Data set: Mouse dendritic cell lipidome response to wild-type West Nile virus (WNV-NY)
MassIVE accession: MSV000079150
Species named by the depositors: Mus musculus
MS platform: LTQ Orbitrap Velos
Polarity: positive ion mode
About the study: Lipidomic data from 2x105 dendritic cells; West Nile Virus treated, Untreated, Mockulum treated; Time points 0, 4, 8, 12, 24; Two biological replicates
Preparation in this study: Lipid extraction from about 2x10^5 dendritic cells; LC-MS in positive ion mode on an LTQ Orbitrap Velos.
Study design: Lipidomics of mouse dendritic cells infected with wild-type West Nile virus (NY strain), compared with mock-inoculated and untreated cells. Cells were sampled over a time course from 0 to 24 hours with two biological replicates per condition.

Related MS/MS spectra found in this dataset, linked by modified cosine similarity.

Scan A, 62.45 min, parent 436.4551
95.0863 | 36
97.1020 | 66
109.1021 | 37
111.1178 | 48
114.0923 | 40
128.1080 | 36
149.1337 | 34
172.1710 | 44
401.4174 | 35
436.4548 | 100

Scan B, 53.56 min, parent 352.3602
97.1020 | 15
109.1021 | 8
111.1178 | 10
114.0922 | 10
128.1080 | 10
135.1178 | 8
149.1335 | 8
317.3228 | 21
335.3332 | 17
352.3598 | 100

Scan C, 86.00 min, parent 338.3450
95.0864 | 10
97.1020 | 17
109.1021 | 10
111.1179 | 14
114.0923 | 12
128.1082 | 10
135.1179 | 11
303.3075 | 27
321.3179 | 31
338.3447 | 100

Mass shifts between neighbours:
B = C +CH2 (14.0152)
A = C +C7H14 (98.1101)

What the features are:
B: C23H46NO+; most likely C23H45NO as [M+H]+. No structure assigned. Likely class: Fatty Acyls.
C: C22H44NO+; most likely C22H43NO as [M+H]+. No structure assigned. Likely class: Fatty Acyls.
A: C29H58NO+ fits the precursor and fragments; [M+H]+ of C29H57NO. Structure not assigned.
